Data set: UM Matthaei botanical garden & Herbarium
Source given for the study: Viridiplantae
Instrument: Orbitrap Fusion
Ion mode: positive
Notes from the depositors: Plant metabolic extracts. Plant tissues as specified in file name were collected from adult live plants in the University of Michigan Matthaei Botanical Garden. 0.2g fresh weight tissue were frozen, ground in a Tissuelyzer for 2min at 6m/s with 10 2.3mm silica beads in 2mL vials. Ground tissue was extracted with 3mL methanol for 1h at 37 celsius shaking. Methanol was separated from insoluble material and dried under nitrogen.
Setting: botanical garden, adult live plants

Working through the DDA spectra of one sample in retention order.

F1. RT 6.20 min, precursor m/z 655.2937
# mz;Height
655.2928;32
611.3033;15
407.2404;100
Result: Ion formula C30H48NaO14+; adduct and structure open.
Peak assignments: 407.2404 C21H36NaO6+ | 611.3033 C29H48NaO12+ (loss of CO2) | 655.2928 C30H48NaO14+ (precursor)

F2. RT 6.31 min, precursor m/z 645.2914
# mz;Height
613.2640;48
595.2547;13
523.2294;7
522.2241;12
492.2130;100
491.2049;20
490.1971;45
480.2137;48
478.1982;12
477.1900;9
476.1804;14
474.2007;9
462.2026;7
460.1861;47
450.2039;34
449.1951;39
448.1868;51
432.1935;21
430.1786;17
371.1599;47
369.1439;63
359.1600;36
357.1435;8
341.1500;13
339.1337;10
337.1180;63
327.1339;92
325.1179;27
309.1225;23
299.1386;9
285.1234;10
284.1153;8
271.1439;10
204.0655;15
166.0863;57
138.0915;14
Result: C35H41N4O8+; most likely C35H40N4O8 as [M+H]+. No structure assigned.
Candidates for C35H40N4O8 [M+H]+, with the chance of each: C=CC1=C(C)C(Cc2[nH]c(C3c4[nH]c(Cc5[nH]c(C=O)c(C)c5CCO)c(C)c4C(=O)C3C(=O)OC)c(CCC(=O)O)c2C)NC1=O: 0.30 | not listed: 0.70
Peak assignments: 138.0915 C8H12NO+ | 166.0863 C9H12NO2+ | 204.0655 C11H10NO3+ | 271.1439 C16H19N2O2+ | 285.1234 C16H17N2O3+ | 299.1386 C17H19N2O3+ | 325.1179 C18H17N2O4+ | 327.1339 C18H19N2O4+ | 337.1180 C19H17N2O4+ | 339.1337 C19H19N2O4+ | 341.1500 C19H21N2O4+ | 359.1600 C19H23N2O5+ | 369.1439 C20H21N2O5+ | 371.1599 C20H23N2O5+ | 430.1786 C27H26O5+• | 448.1868 C25H26N3O5+ | 450.2039 C25H28N3O5+ | 460.1861 C26H26N3O5+ | 462.2026 C26H28N3O5+ | 478.1982 C26H28N3O6+ | 480.2137 C26H30N3O6+ | 490.1971 C27H28N3O6+ | 491.2049 C27H29N3O6+• | 492.2130 C27H30N3O6+ | 522.2241 C28H32N3O7+ | 595.2547 C34H35N4O6+ (loss of CH6O2)

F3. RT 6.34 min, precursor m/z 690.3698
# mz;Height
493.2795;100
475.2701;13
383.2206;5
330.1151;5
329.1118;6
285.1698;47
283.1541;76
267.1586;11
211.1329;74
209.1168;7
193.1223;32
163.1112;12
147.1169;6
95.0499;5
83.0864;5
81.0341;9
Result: C33H56NO14+; most likely C33H52O14 as [M+NH4]+. No structure assigned.
Peak assignments: 81.0341 C5H5O+ | 83.0864 C6H11+ | 95.0499 C6H7O+ | 147.1169 C11H15+ | 163.1112 C11H15O+ | 193.1223 C12H17O2+ | 209.1168 C12H17O3+ | 211.1329 C12H19O3+ | 267.1586 C15H23O4+ | 283.1541 C15H23O5+ | 285.1698 C15H25O5+ | 493.2795 C27H41O8+

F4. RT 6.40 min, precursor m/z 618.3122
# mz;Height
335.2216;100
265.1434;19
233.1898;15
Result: C29H48NO13+; most likely C29H44O13 as [M+NH4]+. No structure assigned.
Peak assignments: 233.1898 C16H25O+ | 265.1434 C15H21O4+ | 335.2216 C20H31O4+

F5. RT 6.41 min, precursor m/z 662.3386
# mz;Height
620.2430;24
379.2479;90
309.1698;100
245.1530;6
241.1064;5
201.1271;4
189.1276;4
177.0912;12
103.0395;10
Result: No confident match or formula.

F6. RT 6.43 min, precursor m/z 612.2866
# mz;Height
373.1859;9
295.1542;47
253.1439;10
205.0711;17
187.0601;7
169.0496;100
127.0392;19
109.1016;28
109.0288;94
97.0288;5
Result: C26H46NO15+; most likely C26H42O15 as [M+NH4]+. No structure assigned. Likely class: Saccharolipids.
Peak assignments: 97.0288 C5H5O2+ | 109.0288 C6H5O2+ | 109.1016 C8H13+ | 127.0392 C6H7O3+ | 169.0496 C8H9O4+ | 187.0601 C8H11O5+ | 205.0711 C8H13O6+ | 253.1439 C14H21O4+ | 295.1542 C16H23O5+ | 373.1859 C18H29O8+

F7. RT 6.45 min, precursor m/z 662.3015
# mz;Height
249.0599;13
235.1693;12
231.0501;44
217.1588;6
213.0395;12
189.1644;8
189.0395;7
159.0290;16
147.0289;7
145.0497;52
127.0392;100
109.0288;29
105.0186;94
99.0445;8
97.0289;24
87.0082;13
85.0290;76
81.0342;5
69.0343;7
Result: C30H48NO15+; most likely C30H44O15 as [M+NH4]+. No structure assigned. Likely class: Prenol lipids.
Peak assignments: 69.0343 C4H5O+ | 81.0342 C5H5O+ | 85.0290 C4H5O2+ | 87.0082 C3H3O3+ | 97.0289 C5H5O2+ | 99.0445 C5H7O2+ | 105.0186 C3H5O4+ | 109.0288 C6H5O2+ | 127.0392 C6H7O3+ | 145.0497 C6H9O4+ | 147.0289 C5H7O5+ | 159.0290 C6H7O5+ | 189.0395 C7H9O6+ | 189.1644 C14H21+ | 213.0395 C9H9O6+ | 217.1588 C15H21O+ | 231.0501 C9H11O7+ | 235.1693 C15H23O2+ | 249.0599 C9H13O8+

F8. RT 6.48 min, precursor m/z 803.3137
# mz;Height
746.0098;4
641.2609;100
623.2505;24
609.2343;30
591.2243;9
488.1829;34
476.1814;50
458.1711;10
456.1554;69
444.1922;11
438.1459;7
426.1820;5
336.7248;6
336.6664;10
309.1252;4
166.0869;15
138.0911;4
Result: C41H47N4O13+; most likely C41H46N4O13 as [M+H]+. No structure assigned.
Peak assignments: 138.0911 C8H12NO+ | 166.0869 C9H12NO2+ | 426.1820 C26H24N3O3+ | 438.1459 C26H20N3O4+ | 444.1922 C26H26N3O4+ | 456.1554 C26H22N3O5+ | 458.1711 C26H24N3O5+ | 476.1814 C26H26N3O6+ | 488.1829 C27H26N3O6+ | 623.2505 C35H35N4O7+ | 641.2609 C35H37N4O8+
